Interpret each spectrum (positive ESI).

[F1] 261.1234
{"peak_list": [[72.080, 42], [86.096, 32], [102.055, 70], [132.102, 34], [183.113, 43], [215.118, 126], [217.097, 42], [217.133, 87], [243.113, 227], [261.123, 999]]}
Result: Main product ions: 243.113 C14H15N2O2+, 215.118 C13H15N2O+. Ion formula C14H17N2O3+; adduct and structure open. Confidence 1.00. RT = 141 s

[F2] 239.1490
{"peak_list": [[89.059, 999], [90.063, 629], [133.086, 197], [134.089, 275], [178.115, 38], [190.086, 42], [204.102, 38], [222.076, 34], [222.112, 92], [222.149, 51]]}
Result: Assigned ions: 133.086 C6H13O3+, 89.059 C4H9O2+. Ion C10H23O6+, likely [M+H]+ of C10H22O6; structure open. Confidence 0.94. RT = 139 s.
Chance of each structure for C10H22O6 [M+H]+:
- 0.21 pentaethylene glycol, OCCOCCOCCOCCOCCO
- 0.79 something else

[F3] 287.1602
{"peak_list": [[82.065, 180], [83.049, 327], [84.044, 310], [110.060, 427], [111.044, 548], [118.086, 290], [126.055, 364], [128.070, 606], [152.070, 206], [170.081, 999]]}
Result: Fragment formulas: 170.081 C8H12NO3+, 128.070 C6H10NO2+, 111.044 C6H7O2+, 110.060 C6H8NO+. Ion formula C13H23N2O5+; adduct and structure open. Confidence 0.98. RT = 130 s

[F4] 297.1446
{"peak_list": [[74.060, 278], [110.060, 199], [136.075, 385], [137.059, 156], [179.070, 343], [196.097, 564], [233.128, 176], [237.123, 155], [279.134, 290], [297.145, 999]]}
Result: Fragment formulas: 196.097 C10H14NO3+, 179.070 C10H11O3+, 136.075 C8H10NO+. Ion C14H21N2O5+, likely [M+H]+ of C14H20N2O5; structure open. Confidence 0.97. RT = 155 s

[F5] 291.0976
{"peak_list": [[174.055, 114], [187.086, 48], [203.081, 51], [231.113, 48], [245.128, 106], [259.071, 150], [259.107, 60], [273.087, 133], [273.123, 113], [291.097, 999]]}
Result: Tentative composition C14H15N2O5+. Possibly formed in the source. Confidence 0.85. RT = 183 s

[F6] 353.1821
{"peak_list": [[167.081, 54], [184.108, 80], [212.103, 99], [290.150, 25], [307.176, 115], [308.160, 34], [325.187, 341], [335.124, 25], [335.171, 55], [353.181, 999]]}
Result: Fragment formulas: 335.171 C16H23N4O4+, 325.187 C15H25N4O4+, 307.176 C15H23N4O3+, 212.103 C9H14N3O3+, 184.108 C8H14N3O2+, 167.081 C8H11N2O2+. Ion formula C16H25N4O5+; adduct and structure open. Confidence 1.00. RT = 134 s

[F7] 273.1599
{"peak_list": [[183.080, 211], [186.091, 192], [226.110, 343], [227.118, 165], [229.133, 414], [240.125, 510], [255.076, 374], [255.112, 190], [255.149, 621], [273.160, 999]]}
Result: Tentative composition C16H21N2O2+. Confidence 0.52. RT = 140 s

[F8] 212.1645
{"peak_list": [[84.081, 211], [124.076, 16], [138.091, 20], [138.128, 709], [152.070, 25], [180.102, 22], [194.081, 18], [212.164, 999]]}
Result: Fragments: 138.128 C9H16N+, 84.081 C5H10N+. Ion formula C12H22NO2+; adduct and structure open. Confidence 1.00. RT = 161 s

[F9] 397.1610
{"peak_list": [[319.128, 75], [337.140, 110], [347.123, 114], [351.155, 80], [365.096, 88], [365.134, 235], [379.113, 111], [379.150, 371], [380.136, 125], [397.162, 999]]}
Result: Ion formula C18H25N2O8+; adduct and structure open. Another ion of the same compound would help confirm this. Confidence 0.96. RT = 184 s

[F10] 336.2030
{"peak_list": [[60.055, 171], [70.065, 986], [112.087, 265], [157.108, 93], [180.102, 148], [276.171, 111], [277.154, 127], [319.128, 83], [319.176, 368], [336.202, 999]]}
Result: Peaks explained: 319.176 C16H23N4O3+, 70.065 C4H8N+. Ion C16H26N5O3+, likely [M+H]+ of C16H25N5O3; structure open. Confidence 0.99. RT = 140 s

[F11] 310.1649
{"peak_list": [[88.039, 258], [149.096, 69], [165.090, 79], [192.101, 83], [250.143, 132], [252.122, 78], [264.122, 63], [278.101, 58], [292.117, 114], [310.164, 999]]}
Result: Assigned ions: 250.143 C14H20NO3+, 192.101 C11H14NO2+, 88.039 C3H6NO2+. Ion formula C16H24NO5+; adduct and structure open. Confidence 1.00. RT = 178 s

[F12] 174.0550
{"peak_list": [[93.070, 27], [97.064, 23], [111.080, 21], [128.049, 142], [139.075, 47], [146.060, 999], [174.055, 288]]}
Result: Main product ions: 146.060 C9H8NO+, 128.049 C9H6N+. Ion C10H8NO2+, likely [M+H]+ of C10H7NO2; structure open. Confidence 0.98. RT = 172 s.
Chance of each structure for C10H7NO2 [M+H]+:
- 0.46 2-quinolinecarboxylic acid, O=C(O)c1ccc2ccccc2n1
- 0.54 something else

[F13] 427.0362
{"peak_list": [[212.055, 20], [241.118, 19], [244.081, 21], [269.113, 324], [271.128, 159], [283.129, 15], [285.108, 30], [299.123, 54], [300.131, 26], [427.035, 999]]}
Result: Unassigned. RT = 153 s

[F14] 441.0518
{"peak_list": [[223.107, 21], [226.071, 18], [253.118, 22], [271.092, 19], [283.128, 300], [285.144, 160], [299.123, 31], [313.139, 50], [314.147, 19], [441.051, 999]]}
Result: No annotation. RT = 147 s

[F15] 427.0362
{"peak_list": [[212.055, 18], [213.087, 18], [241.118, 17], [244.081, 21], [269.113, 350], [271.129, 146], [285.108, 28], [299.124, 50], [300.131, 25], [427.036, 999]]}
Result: No confident match or formula. RT = 130 s

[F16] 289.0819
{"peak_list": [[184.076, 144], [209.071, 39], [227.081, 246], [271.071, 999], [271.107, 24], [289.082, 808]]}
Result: Tentative composition C14H13N2O5+. Possibly formed in the source. Confidence 0.50. RT = 148 s

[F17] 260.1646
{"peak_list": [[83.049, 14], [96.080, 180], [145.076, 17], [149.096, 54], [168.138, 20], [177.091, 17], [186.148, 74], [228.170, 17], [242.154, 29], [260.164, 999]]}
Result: Main product ions: 242.154 C16H20NO+, 177.091 C11H13O2+, 168.138 C10H18NO+, 149.096 C10H13O+, 96.080 C6H10N+, 83.049 C5H7O+. Ion formula C16H22NO2+; adduct and structure open. Confidence 0.99. RT = 146 s

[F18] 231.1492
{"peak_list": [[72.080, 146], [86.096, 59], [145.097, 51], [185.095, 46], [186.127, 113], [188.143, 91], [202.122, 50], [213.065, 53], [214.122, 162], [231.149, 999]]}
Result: Main product ions: 214.122 C14H16NO+, 186.127 C13H16N+, 72.080 C4H10N+. Ion formula C14H19N2O+; adduct and structure open. Confidence 0.95. RT = 134 s

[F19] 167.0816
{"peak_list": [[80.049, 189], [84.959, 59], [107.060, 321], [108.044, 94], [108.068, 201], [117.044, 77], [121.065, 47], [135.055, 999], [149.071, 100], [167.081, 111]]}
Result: Ion formula C8H11N2O2+; adduct and structure open. Confidence 1.00. RT = 166 s

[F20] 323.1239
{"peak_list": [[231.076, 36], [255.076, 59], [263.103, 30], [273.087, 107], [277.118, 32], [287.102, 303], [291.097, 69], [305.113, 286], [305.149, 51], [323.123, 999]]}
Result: Assigned ions: 305.113 C15H17N2O5+, 291.097 C14H15N2O5+, 287.102 C15H15N2O4+, 273.087 C14H13N2O4+, 255.076 C14H11N2O3+, 231.076 C12H11N2O3+. Ion C15H19N2O6+, likely [M+H]+ of C15H18N2O6; structure open. Confidence 0.89. RT = 151 s

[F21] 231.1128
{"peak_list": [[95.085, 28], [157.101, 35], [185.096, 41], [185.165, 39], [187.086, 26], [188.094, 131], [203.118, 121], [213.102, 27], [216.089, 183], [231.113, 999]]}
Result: Fragment formulas: 203.118 C12H15N2O+, 157.101 C12H13+. Ion formula C13H15N2O2+; adduct and structure open. Confidence 1.00. RT = 153 s

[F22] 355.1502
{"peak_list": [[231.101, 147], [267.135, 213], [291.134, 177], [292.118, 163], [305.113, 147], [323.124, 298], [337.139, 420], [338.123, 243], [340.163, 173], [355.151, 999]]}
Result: Fragments: 338.123 C16H20NO7+, 337.139 C16H21N2O6+, 323.124 C15H19N2O6+, 291.134 C15H19N2O4+. Tentative composition C16H23N2O7+. Confidence 0.88. RT = 184 s

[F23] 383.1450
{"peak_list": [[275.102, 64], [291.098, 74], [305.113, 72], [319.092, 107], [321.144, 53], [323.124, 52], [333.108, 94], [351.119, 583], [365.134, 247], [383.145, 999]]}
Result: Assigned ions: 365.134 C17H21N2O7+, 351.119 C16H19N2O7+, 319.092 C15H15N2O6+. Ion C17H23N2O8+, likely [M+H]+ of C17H22N2O8; structure open. Confidence 0.93. RT = 166 s

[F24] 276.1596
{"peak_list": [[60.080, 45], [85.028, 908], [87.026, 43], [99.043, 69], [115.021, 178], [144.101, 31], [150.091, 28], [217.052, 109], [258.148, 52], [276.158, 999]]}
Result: Tentative composition C16H22NO3+. Confidence 0.81. RT = 129 s

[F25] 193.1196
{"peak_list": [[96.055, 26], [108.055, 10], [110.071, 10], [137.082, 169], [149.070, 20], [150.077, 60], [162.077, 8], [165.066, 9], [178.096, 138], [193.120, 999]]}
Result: Peaks explained: 150.077 C6H8N5+, 137.082 C6H9N4+. Ion C8H13N6+, likely [M+H]+ of C8H12N6; structure open. Likely class: Imidazopyrimidines. Confidence 0.99. RT = 148 s

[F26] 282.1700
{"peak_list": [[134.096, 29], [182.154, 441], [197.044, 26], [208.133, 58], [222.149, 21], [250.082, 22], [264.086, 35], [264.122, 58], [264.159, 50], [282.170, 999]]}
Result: Peaks explained: 208.133 C12H18NO2+, 182.154 C11H20NO+. Ion formula C15H24NO4+; adduct and structure open. Confidence 1.00. RT = 147 s

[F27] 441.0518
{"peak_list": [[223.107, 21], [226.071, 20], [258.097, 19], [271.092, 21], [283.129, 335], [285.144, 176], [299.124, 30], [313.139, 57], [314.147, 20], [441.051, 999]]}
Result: No annotation. RT = 140 s

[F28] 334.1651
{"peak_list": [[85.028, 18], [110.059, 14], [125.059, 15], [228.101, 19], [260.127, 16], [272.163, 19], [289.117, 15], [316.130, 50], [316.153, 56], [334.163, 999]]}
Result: Fragments: 316.153 C18H22NO4+, 272.163 C17H22NO2+, 228.101 C14H14NO2+, 85.028 C4H5O2+. Ion C18H24NO5+, likely [M+H]+ of C18H23NO5; structure open. Confidence 0.93. RT = 159 s

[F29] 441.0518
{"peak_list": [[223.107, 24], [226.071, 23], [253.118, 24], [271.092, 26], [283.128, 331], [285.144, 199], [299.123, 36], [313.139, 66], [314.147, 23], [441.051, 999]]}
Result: Unassigned. RT = 176 s

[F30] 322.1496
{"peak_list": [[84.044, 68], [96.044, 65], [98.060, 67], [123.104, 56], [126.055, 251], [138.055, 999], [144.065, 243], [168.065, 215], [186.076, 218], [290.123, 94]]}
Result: Fragments: 290.123 C12H20NO7+, 186.076 C8H12NO4+, 168.065 C8H10NO3+, 144.065 C6H10NO3+, 138.055 C7H8NO2+, 126.055 C6H8NO2+. Ion C13H24NO8+, likely [M+H]+ of C13H23NO8; structure open. Confidence 0.97. RT = 124 s.
Chance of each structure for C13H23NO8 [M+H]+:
- 0.30 COC(=O)C(C)OC1C(O)C(CO)OC(OC)C1NC(C)=O
- 0.03 CC(=O)NC1C(OCCCCC(=O)O)OC(CO)C(O)C1O
- 0.67 something else

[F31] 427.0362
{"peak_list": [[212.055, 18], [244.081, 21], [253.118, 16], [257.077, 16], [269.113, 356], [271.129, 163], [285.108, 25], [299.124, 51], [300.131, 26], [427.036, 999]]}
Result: Not annotated. RT = 122 s

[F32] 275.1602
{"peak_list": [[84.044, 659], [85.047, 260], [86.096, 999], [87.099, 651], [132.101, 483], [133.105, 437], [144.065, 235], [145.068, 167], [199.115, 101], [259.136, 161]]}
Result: Peaks explained: 86.096 C5H12N+, 84.044 C4H6NO+. Ion C12H23N2O5+, likely [M+H]+ of C12H22N2O5; structure open. Confidence 0.94. RT = 169 s

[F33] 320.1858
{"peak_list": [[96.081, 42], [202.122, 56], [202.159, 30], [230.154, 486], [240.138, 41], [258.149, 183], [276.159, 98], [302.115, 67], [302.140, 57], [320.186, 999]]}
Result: Fragment formulas: 276.159 C16H22NO3+, 258.149 C16H20NO2+, 230.154 C15H20NO+, 202.122 C13H16NO+. Ion formula C18H26NO4+; adduct and structure open. Confidence 0.99. RT = 162 s

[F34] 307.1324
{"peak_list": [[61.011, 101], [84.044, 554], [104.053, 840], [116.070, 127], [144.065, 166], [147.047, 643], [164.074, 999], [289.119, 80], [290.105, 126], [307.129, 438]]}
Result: Peaks explained: 164.074 C6H14NO2S+, 147.047 C6H11O2S+, 144.065 C6H10NO3+, 116.070 C5H10NO2+, 104.053 C4H10NS+, 84.044 C4H6NO+. Ion formula C12H23N2O5S+; adduct and structure open. Confidence 1.00. RT = 174 s

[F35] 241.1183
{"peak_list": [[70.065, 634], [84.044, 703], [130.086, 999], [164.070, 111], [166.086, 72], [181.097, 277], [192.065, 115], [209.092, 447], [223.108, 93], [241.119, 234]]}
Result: Peaks explained: 130.086 C6H12NO2+, 84.044 C4H6NO+, 70.065 C4H8N+. Ion formula C11H17N2O4+; adduct and structure open. Confidence 1.00. RT = 172 s.
Chance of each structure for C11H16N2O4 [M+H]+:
- 0.13 COC(=O)C1CCCN1C(=O)C1CCC(=O)N1 (in silico)
- 0.87 something else

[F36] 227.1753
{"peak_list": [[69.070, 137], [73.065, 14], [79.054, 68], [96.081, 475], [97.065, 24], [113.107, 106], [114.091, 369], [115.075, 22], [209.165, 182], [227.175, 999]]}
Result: Ion formula C12H23N2O2+; adduct and structure open. Confidence 0.99. RT = 141 s

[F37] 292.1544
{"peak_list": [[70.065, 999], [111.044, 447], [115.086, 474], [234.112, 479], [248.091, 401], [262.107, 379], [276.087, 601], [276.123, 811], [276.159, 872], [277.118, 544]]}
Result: Fragment formulas: 276.123 C15H18NO4+, 234.112 C13H16NO3+, 111.044 C6H7O2+, 70.065 C4H8N+. Ion formula C16H22NO4+; adduct and structure open. Confidence 0.97. RT = 128 s

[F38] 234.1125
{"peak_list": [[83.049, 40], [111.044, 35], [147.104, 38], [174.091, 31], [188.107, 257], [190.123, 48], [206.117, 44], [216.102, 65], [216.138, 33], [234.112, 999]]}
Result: Assigned ions: 216.102 C13H14NO2+, 190.123 C12H16NO+, 188.107 C12H14NO+. Ion formula C13H16NO3+; adduct and structure open. Confidence 1.00. RT = 124 s

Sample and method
Acquired on: Orbitrap Fusion Lumos
Material: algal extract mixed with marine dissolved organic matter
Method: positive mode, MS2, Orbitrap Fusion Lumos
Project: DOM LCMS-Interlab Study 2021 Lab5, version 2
